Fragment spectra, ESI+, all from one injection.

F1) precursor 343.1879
strong (>30%): 83.0850 [C6H11+] 98.9836 [H4O4P+] 101.0955 [C6H13O+] 143.0098 [C2H8O5P+] 243.0984 [C8H20O6P+ loss of C6H12O]
medium (5-30%): 55.0539 [C4H7+] 57.0695 [C4H9+] 89.0592 [C4H9O2+] 124.9993 [C2H6O4P+] 169.0254 [C4H10O5P+ loss of C10H22O2] 185.0955 [C13H13O+ loss of CH19O6P] 187.0360 [C4H12O6P+ loss of C10H20O] 199.0723 [C6H16O5P+ loss of C8H16O2] 343.1908
weak (<5%): 244.1024
Result: Likely formula C14H31O7P ([M+H]+, ion C14H32O7P+). Likely class: Organic phosphoric acids and derivatives. Eluted at 7.3 min.
Chance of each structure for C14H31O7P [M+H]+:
bis(2-butoxyethyl) 2-hydroxyethyl phosphate, CCCCOCCOP(=O)(OCCO)OCCOCCCC: 30%
CCCCOCCOCCOP(=O)(O)OCCOCCCC (in silico): 11%
something else: 59%

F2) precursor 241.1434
strong (>30%): 121.1006 [C9H13+ loss of C4H8O4] 125.0954 [C8H13O+ loss of C5H8O3] 135.1161 [C10H15+ loss of C3H6O4] 163.1109 [C11H15O+ loss of C2H6O3] 177.1265 [C12H17O+ loss of CH2O2 + H2O] 181.1213 [C11H17O2+ loss of C2H4O2] 205.1214 [C13H17O2+ loss of 2 H2O] 213.1270 223.1313 [C13H19O3+ loss of H2O]
medium (5-30%): 119.0849 [C9H11+ loss of C4H10O4] 165.0904 [C10H13O2+ loss of C3H8O2] 181.0851 [C10H13O3+ loss of C3H8O] 185.0947 195.1163 195.1364 [C12H19O2+ loss of CH2O2] 199.1106 213.0891 223.1104
Result: Likely formula C13H20O4 ([M+H]+, ion C13H21O4+). Eluted at 7.3 min.

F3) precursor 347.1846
strong (>30%): 347.1833 [precursor]
medium (5-30%): 201.1262 [C14H17O+ loss of C6H10O4] 259.1662 269.1525 [C18H21O2+ loss of C2H6O3] 283.1689 [C19H23O2+ loss of CH2O2 + H2O] 287.1625 [C18H23O3+ loss of C2H4O2] 301.1793 [C19H25O3+ loss of CH2O2] 329.1739 [C20H25O4+ loss of H2O]
weak (<5%): 157.1010 [C12H13+ loss of C8H14O5] 203.1047 241.1205 [C16H17O2+ loss of C4H10O3] 255.1364 [C17H19O2+ loss of C3H8O3] 255.1736 [C18H23O+ loss of C2H4O4] 287.1260 [C17H19O4+ loss of C3H8O] 289.1418 [C17H21O4+ loss of C3H6O] 311.1637 [C20H23O3+ loss of 2 H2O] 315.1588 [C19H23O4+ loss of CH4O] 329.1374
Result: Composition C20H27O5+; not identified further. Eluted at 7.4 min.

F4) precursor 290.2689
strong (>30%): 290.2682 [precursor]
medium (5-30%): 242.2473 [C15H32NO+ loss of CH4O2]
weak (<5%): 74.0596 [C3H8NO+] 118.0858 [C5H12NO2+ loss of C11H24O] 122.0807 [C4H12NO3+ loss of C12H24] 243.2507 272.2578 [C16H34NO2+ loss of H2O]
Result: Likely formula C16H35NO3 ([M+H]+, ion C16H36NO3+). Likely class: Organonitrogen compounds. Eluted at 7.5 min.
Chance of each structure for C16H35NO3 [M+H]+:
N,N-bis(2-hydroxyethyl)dodecan-1-amine oxide, CCCCCCCCCCCC[N+]([O-])(CCO)CCO: 46%
something else: 54%

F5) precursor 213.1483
strong (>30%): 195.1372 [C12H19O2+ loss of H2O] 213.1478 [precursor]
medium (5-30%): 83.0840 121.1006 [C9H13+ loss of C3H8O3] 125.0591 [C7H9O2+ loss of C5H12O] 135.1162 [C10H15+ loss of C2H6O3] 139.0747 [C8H11O2+ loss of C4H10O] 139.1111 [C9H15O+ loss of C3H6O2] 149.1319 [C11H17+ loss of CH2O2 + H2O] 167.1424 [C11H19O+ loss of CH2O2] 177.1266 [C12H17O+ loss of 2 H2O]
weak (<5%): 129.0540 [C6H9O3+ loss of C6H12]
Result: Likely formula C12H20O3 ([M+H]+, ion C12H21O3+). Eluted at 7.5 min.
Chance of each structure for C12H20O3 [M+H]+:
4-hydroxy-3,5-dimethyl-6-[(E,2S)-pent-3-en-2-yl]oxan-2-one, CC=CC(C)C1OC(=O)C(C)C(O)C1C: 7%
5-hexyl-4-hydroxy-3,5-dimethylfuran-2-one, CCCCCCC1(C)OC(=O)C(C)=C1O: 6%
Alkyldihydropyrone D, CC1=C(O)CC(CCCC(C)C)OC1=O: 4%
Alkyldihydropyrone C, CCC(C)CCC1CC(O)=C(C)C(=O)O1: 3%
something else: 80%

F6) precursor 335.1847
strong (>30%): 233.1161 [C14H17O3+ loss of C5H10O2] 335.1823 [precursor]
medium (5-30%): 97.0277 [C5H5O2+] 129.0540 [C6H9O3+] 205.1211 [C13H17O2+ loss of C6H10O3] 215.1420 [C15H19O+ loss of C4H8O4] 275.1610 289.1799 303.1579 [C18H23O4+ loss of CH4O] 317.1732 [C19H25O4+ loss of H2O]
weak (<5%): 165.0907 [C10H13O2+ loss of C9H14O3] 219.1002 [C13H15O3+ loss of C6H12O2] 243.1382 247.1687 [C16H23O2+ loss of C3H4O3] 257.1524 [C17H21O2+ loss of C2H6O3] 271.1694 275.1249 317.2101
Result: Composition C19H27O5+; not identified further. Eluted at 7.6 min.

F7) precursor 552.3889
strong (>30%): 310.1998 [C17H28NO4+] 534.3759 [C31H52NO6+ loss of H2O] 552.3867 [precursor]
medium (5-30%): 156.1013 [C8H14NO2+] 186.1115 [C9H16NO3+] 236.1633 [C14H22NO2+] 264.1941 [C16H26NO2+] 282.2051 [C16H28NO3+] 292.1896 [C17H26NO3+] 478.3500 [C28H48NO5+ loss of C3H6O2] 516.3648 [C31H50NO5+ loss of 2 H2O]
Result: Best ion formula, uncertain: C31H54NO7+. Eluted at 7.8 min.

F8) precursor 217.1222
strong (>30%): 217.1225 [precursor]
medium (5-30%): 111.0434 [C6H7O2+ loss of C8H10] 157.1004 [C12H13+ loss of C2H4O2] 171.1160 [C13H15+ loss of CH2O2] 173.1317 [C13H17+ loss of CO2] 175.1108 [C12H15O+ loss of C2H2O] 189.1264 [C13H17O+ loss of CO] 199.1109 [C14H15O+ loss of H2O]
weak (<5%): 131.0853 [C10H11+ loss of C4H6O2] 135.0798 [C9H11O+ loss of C5H6O] 143.0847 [C11H11+ loss of C3H6O2] 147.1166 [C11H15+ loss of C3H2O2] 157.0408 159.0793 [C11H11O+ loss of C3H6O] 159.1159 [C12H15+ loss of C2H2O2] 161.0953 [C11H13O+ loss of C3H4O] 173.0952 [C12H13O+ loss of C2H4O] 189.0903 [C12H13O2+ loss of C2H4]
Result: Composition C14H17O2+; not identified further. Eluted at 7.8 min.

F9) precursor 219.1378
strong (>30%): 219.1363 [precursor]
weak (<5%): 131.0853 [C10H11+ loss of C4H8O2] 135.0802 [C9H11O+ loss of C5H8O] 145.1005 [C11H13+ loss of C3H6O2] 159.0800 [C11H11O+ loss of C3H8O] 159.1164 [C12H15+ loss of C2H4O2] 161.0954 [C11H13O+ loss of C3H6O] 163.0746 [C10H11O2+ loss of C4H8] 173.0959 [C12H13O+ loss of C2H6O] 173.1319 [C13H17+ loss of CH2O2] 177.0902 [C11H13O2+ loss of C3H6] 177.1267 [C12H17O+ loss of C2H2O] 187.0749 191.1058 [C12H15O2+ loss of C2H4] 191.1412 201.0902 201.1267 [C14H17O+ loss of H2O] 204.0920
Result: Composition C14H19O2+; not identified further. Eluted at 7.8 min.

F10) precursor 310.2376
strong (>30%): 310.2362 [precursor]
medium (5-30%): 140.1062 [C8H14NO+ loss of C10H18O2] 158.1168 [C8H16NO2+ loss of C10H16O]
weak (<5%): 123.0799 [C8H11O+ loss of C10H21NO2] 141.0900 [C8H13O2+ loss of C10H19NO] 159.1013 [C8H15O3+ loss of C10H17N]
Result: Composition C18H32NO3+; not identified further. Eluted at 7.9 min.

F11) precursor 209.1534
strong (>30%): 209.1526 [precursor]
weak (<5%): 83.0852 [C6H11+ loss of C7H10O2] 135.0801 [C9H11O+ loss of C4H10O] 135.1159 [C10H15+ loss of C3H6O2] 149.0592 149.0957 [C10H13O+ loss of C3H8O] 149.1311 [C11H17+ loss of C2H4O2] 153.0903 [C9H13O2+ loss of C4H8] 163.1109 [C11H15O+ loss of C2H6O] 167.1057 [C10H15O2+ loss of C3H6] 181.0997 191.1060 191.1422 [C13H19O+ loss of H2O] 193.1219 [C12H17O2+ loss of CH4] 194.1085
Result: Composition C13H21O2+; not identified further. Eluted at 7.9 min.

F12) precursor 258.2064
strong (>30%): 226.1797 [C13H24NO2+ loss of CH4O]
medium (5-30%): 163.1478 [C12H19+ loss of C2H9NO3] 173.1322 [C13H17+ loss of CH11NO3] 180.1743 [C12H22N+ loss of C2H6O3] 181.1583 [C12H21O+ loss of C2H7NO2] 198.1849 [C12H24NO+ loss of C2H4O2]
weak (<5%): 208.1692 [C13H22NO+ loss of CH6O2]
Result: Likely formula C14H27NO3 ([M+H]+, ion C14H28NO3+). Likely class: Fatty Acyls. Eluted at 8.0 min.
Chance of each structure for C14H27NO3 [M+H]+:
COC(=O)CCCCCCCCCCCC(N)=O (in silico): 9%
14-amino-14-oxotetradecanoic acid, NC(=O)CCCCCCCCCCCCC(=O)O (in silico): 3%
something else: 88%

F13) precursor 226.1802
strong (>30%): 180.1743 [C12H22N+ loss of CH2O2] 226.1796 [precursor]
medium (5-30%): 81.0695 [C6H9+ loss of C7H15NO2] 95.0851 [C7H11+ loss of C6H13NO2] 163.1477 [C12H19+ loss of CH5NO2] 173.1320 [C13H17+ loss of 2 H2O + NH3] 181.1582 [C12H21O+ loss of CH3NO] 198.1848 [C12H24NO+ loss of CO] 208.1689 [C13H22NO+ loss of H2O]
weak (<5%): 83.0851 [C6H11+ loss of C7H13NO2] 97.1008 [C7H13+ loss of C6H11NO2] 107.0851 [C8H11+ loss of C5H13NO2] 111.0800 [C7H11O+ loss of C6H13NO] 114.0909 [C6H12NO+ loss of C7H12O] 121.1008 [C9H13+ loss of C4H11NO2] 124.1117 [C8H14N+ loss of C5H10O2] 138.1274 [C9H16N+ loss of C4H8O2] 190.1584 [C13H20N+ loss of 2 H2O]
Result: Composition C13H24NO2+; not identified further. Eluted at 8.0 min.

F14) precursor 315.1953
strong (>30%): 297.1837 [C20H25O2+ loss of H2O] 315.1948 [precursor]
medium (5-30%): 203.1045 255.1370 [C17H19O2+ loss of C3H8O] 269.1525 [C18H21O2+ loss of C2H6O] 269.1894 [C19H25O+ loss of CH2O2]
weak (<5%): 135.0800 [C9H11O+ loss of C11H16O2] 145.1010 [C11H13+ loss of C9H14O3] 159.1159 [C12H15+ loss of C8H12O3] 171.1163 [C13H15+ loss of C7H12O3] 241.1208 [C16H17O2+ loss of C4H10O] 241.1580 [C17H21O+ loss of C3H6O2] 251.1786 [C19H23+ loss of CH2O2 + H2O] 255.1743 279.1732 [C20H23O+ loss of 2 H2O] 283.1319 283.1672 [C19H23O2+ loss of CH4O] 297.1499
Result: Composition C20H27O3+; not identified further. Eluted at 8.0 min.

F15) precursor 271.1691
strong (>30%): 271.1689 [precursor]
medium (5-30%): 157.1008 [C12H13+ loss of C6H10O2] 161.0956 [C11H13O+ loss of C7H10O] 197.0954 [C14H13O+ loss of C4H10O] 211.1110 [C15H15O+ loss of C3H8O] 211.1477 [C16H19+ loss of C2H4O2] 225.1630 [C17H21+ loss of CH2O2] 243.1379 [C16H19O2+ loss of C2H4] 253.1227 253.1578 [C18H21O+ loss of H2O]
weak (<5%): 111.0800 [C7H11O+ loss of C11H12O] 171.1161 [C13H15+ loss of C5H8O2] 175.1105 [C12H15O+ loss of C6H8O] 183.1164 [C14H15+ loss of C4H8O2] 187.1106 [C13H15O+ loss of C5H8O] 225.1273 [C16H17O+ loss of C2H6O] 229.1214 [C15H17O2+ loss of C3H6] 229.1581 [C16H21O+ loss of C2H2O]
Result: Composition C18H23O2+; not identified further. Eluted at 8.1 min.

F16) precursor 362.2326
strong (>30%): 174.0907 [C11H12NO+ loss of C10H20O3] 192.1012 [C11H14NO2+ loss of C10H18O2] 210.1117 [C11H16NO3+ loss of C10H16O]
medium (5-30%): 175.0747 [C11H11O2+ loss of C10H21NO2] 344.2209 [C21H30NO3+ loss of H2O] 362.2329 [precursor]
weak (<5%): 135.1163 [C10H15+]
Result: Likely formula C21H31NO4 ([M+H]+, ion C21H32NO4+). Eluted at 8.1 min.

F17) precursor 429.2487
strong (>30%): 97.1006 [C7H13+] 125.0955 [C8H13O+] 189.1115 [C9H17O4+] 203.1271 [C10H19O4+]
medium (5-30%): 83.0851 [C6H11+] 107.0849 [C8H11+] 135.0799 [C9H11O+] 143.1061 [C8H15O2+] 153.0904 [C9H13O2+] 157.1217 [C9H17O2+] 171.1009 [C9H15O3+] 227.1266 [C12H19O4+]
Result: Composition C22H37O8+; not identified further. Eluted at 8.2 min.

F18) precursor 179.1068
strong (>30%): 137.0956 [C9H13O+ loss of C2H2O] 179.1058 [precursor]
medium (5-30%): 133.1007 [C10H13+ loss of CH2O2] 161.0955 [C11H13O+ loss of H2O]
weak (<5%): 95.0851 [C7H11+ loss of C4H4O2] 109.1007 [C8H13+ loss of C3H2O2] 119.0849 [C9H11+ loss of C2H4O2] 151.1115 [C10H15O+ loss of CO]
Result: Likely formula C11H14O2 ([M+H]+, ion C11H15O2+). Likely class: Organooxygen compounds. Eluted at 8.2 min.
Chance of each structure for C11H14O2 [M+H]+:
3-acetyl-2,4,4-trimethylcyclohexa-2,5-dien-1-one, CC(=O)C1=C(C)C(=O)C=CC1(C)C: 16%
2,6-dimethyl-6-(2-oxopropyl)cyclohexa-2,4-dien-1-one, CC(=O)CC1(C)C=CC=C(C)C1=O: 10%
5-acetyl-4,6,6-trimethylcyclohexa-2,4-dien-1-one, CC(=O)C1=C(C)C=CC(=O)C1(C)C: 7%
something else: 67%

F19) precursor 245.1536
strong (>30%): 245.1520 [precursor]
medium (5-30%): 189.1266 [C13H17O+ loss of C3H4O] 227.1424 [C16H19O+ loss of H2O]
weak (<5%): 109.0643 [C7H9O+ loss of C9H12O] 157.1010 [C12H13+ loss of C4H8O2] 171.1164 [C13H15+ loss of C3H6O2] 175.1111 [C12H15O+ loss of C4H6O] 185.0954 [C13H13O+ loss of C3H8O] 185.1320 [C14H17+ loss of C2H4O2] 199.1476 [C15H19+ loss of CH2O2] 203.1063 [C13H15O2+ loss of C3H6] 203.1430 [C14H19O+ loss of C2H2O] 211.0535 217.1210 [C14H17O2+ loss of C2H4] 217.1574 [C15H21O+ loss of CO] 225.0333 227.1057 239.0487
Result: Composition C16H21O2+; not identified further. Eluted at 8.2 min.

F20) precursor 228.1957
strong (>30%): 95.0849 [C7H11+ loss of C6H15NO2] 109.1006 [C8H13+ loss of C5H13NO2] 175.1475 [C13H19+ loss of 2 H2O + NH3] 193.1581 [C13H21O+ loss of H2O + NH3] 210.1844 [C13H24NO+ loss of H2O] 228.1952 [precursor]
medium (5-30%): 69.0693 [C5H9+ loss of C8H17NO2] 81.0693 [C6H9+ loss of C7H17NO2] 83.0850 [C6H11+ loss of C7H15NO2] 97.1006 [C7H13+ loss of C6H13NO2] 111.0796 [C7H11O+ loss of C6H15NO] 119.0850 [C9H11+ loss of C4H15NO2] 133.1006 [C10H13+ loss of C3H13NO2] 137.0956 147.1161 [C11H15+ loss of C2H11NO2] 149.1319 [C11H17+ loss of C2H9NO2] 151.1474 [C11H19+ loss of C2H7NO2] 211.1685 [C13H23O2+ loss of NH3]
Result: Composition C13H26NO2+; not identified further. Eluted at 8.2 min.

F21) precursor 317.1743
strong (>30%): 317.1738 [precursor]
medium (5-30%): 143.0333 [C6H7O4+ loss of C13H18] 243.1369 [C16H19O2+ loss of C3H6O2] 243.1730 [C17H23O+ loss of C2H2O3] 253.1566 257.1525 [C17H21O2+ loss of C2H4O2] 271.1685 [C18H23O2+ loss of CH2O2] 281.1529 [C19H21O2+ loss of 2 H2O] 285.1479 [C18H21O3+ loss of CH4O] 299.1638 [C19H23O3+ loss of H2O] 299.2000
weak (<5%): 105.0691 [C8H9+] 159.1166 [C12H15+ loss of C7H10O4] 175.1473 [C13H19+ loss of C6H6O4] 229.1225 239.1439 243.1018 257.1148
Result: Composition C19H25O4+; not identified further. Eluted at 8.3 min.

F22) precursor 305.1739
strong (>30%): 207.1372 [C13H19O2+ loss of C5H6O2] 287.1639 [C18H23O3+ loss of H2O] 305.1717 [precursor]
medium (5-30%): 151.0748 [C9H11O2+ loss of C9H14O2] 165.0904 [C10H13O2+ loss of C8H12O2] 178.0980 [C11H14O2+•] 189.1265 [C13H17O+ loss of C5H8O3] 203.1429 [C14H19O+ loss of C4H6O3] 221.1530 [C14H21O2+ loss of C4H4O2] 227.1422 [C16H19O+ loss of C2H6O3] 231.1003 [C14H15O3+ loss of C4H10O] 231.1362 [C15H19O2+ loss of C3H6O2] 245.1155 [C15H17O3+ loss of C3H8O] 245.1523 [C16H21O2+ loss of C2H4O2] 247.1322 [C15H19O3+ loss of C3H6O] 259.1679 [C17H23O2+ loss of CH2O2] 273.1477 [C17H21O3+ loss of CH4O] 287.1960
Result: Composition C18H25O4+; not identified further. Eluted at 8.3 min.

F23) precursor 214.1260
strong (>30%): 102.0003 [C3H4NOS+ loss of C8H16] 214.1254 [precursor]
medium (5-30%): 71.0851 [C5H11+ from *CCCCC]
Result: C11H19NOS, seen as [M+H]+; assigned to Octhilinone, CCCCCCCCn1sccc1=O. Eluted at 8.3 min.
Chance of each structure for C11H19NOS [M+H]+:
Octhilinone, CCCCCCCCn1sccc1=O: 97%
something else: 3%

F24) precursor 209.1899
strong (>30%): 209.1891 [precursor]
medium (5-30%): 135.1161 [C10H15+ loss of C4H10O] 153.1266 [C10H17O+ loss of C4H8] 167.1425 [C11H19O+ loss of C3H6] 191.1058
weak (<5%): 85.1006 [C6H13+ loss of C8H12O] 95.0848 [C7H11+ loss of C7H14O] 107.0849 [C8H11+ loss of C6H14O] 109.1006 [C8H13+ loss of C6H12O] 121.1006 [C9H13+ loss of C5H12O] 125.0954 [C8H13O+ loss of C6H12] 149.0956 149.1319 [C11H17+ loss of C3H8O] 163.1112 181.1005 191.1420 191.1783 [C14H23+ loss of H2O] 194.1075
Result: Composition C14H25O+; not identified further. Eluted at 8.4 min.

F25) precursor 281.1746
strong (>30%): 249.1477 [C15H21O3+ loss of CH4O]
medium (5-30%): 165.0905 [C10H13O2+ loss of C6H12O2] 207.1372 [C13H19O2+ loss of C3H6O2] 281.1757 [precursor]
Result: Composition C16H25O4+; not identified further. Eluted at 8.4 min.

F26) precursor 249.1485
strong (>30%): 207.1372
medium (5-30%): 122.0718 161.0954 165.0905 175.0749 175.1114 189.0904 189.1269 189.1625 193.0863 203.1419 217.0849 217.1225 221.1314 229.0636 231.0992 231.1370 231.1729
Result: Unassigned. Eluted at 8.4 min.

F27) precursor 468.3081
strong (>30%): 184.0725 [C5H15NO4P+]
medium (5-30%): 185.0073 300.9691 301.9741
Result: lysophosphatidylcholine; LPC 14:0; C22H46NO7P; [M+H]+. Eluted at 8.5 min.

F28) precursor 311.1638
strong (>30%): 237.1273 [C17H17O+ loss of C3H6O2] 279.1368 [C19H19O2+ loss of CH4O] 311.1619 [precursor]
medium (5-30%): 209.1149 251.1440 265.1578 [C19H21O+ loss of CH2O2] 283.1691 [C19H23O2+ loss of CO] 293.1518 [C20H21O2+ loss of H2O]
weak (<5%): 109.1002 [C8H13+] 159.1162 [C12H15+ loss of C8H8O3] 171.1159 [C13H15+ loss of C7H8O3] 173.0946 [C12H13O+ loss of C8H10O2] 209.1317 [C16H17+ loss of C4H6O3] 215.1052 [C14H15O2+ loss of C6H8O] 237.1617 [C18H21+ loss of C2H2O3] 241.1208 [C16H17O2+ loss of C4H6O] 251.1038 269.1526 [C18H21O2+ loss of C2H2O]
Result: Composition C20H23O3+; not identified further. Eluted at 8.5 min.

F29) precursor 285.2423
strong (>30%): 285.2418 [precursor]
medium (5-30%): 57.0695 [C4H9+] 71.0851 [C5H11+] 81.0694 [C6H9+] 85.1007 [C6H13+] 95.0850 [C7H11+ loss of C10H22O3] 109.1006 [C8H13+ loss of C9H20O3] 123.1167 [C9H15+ loss of C8H18O3] 211.2048 [C14H27O+ loss of C3H6O2] 217.1945 [C16H25+ loss of CH8O3] 225.1263 229.2151 [C14H29O2+ loss of C3H4O]
weak (<5%): 83.0848 [C6H11+] 97.1006 [C7H13+ loss of C10H20O3] 111.1163 [C8H15+ loss of C9H18O3] 239.1429 243.1365 267.1734
Result: Composition C17H33O3+; not identified further. Eluted at 8.6 min.

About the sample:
Source given for the study: environmental samples
MS platform: LTQ Orbitrap Elite
Material: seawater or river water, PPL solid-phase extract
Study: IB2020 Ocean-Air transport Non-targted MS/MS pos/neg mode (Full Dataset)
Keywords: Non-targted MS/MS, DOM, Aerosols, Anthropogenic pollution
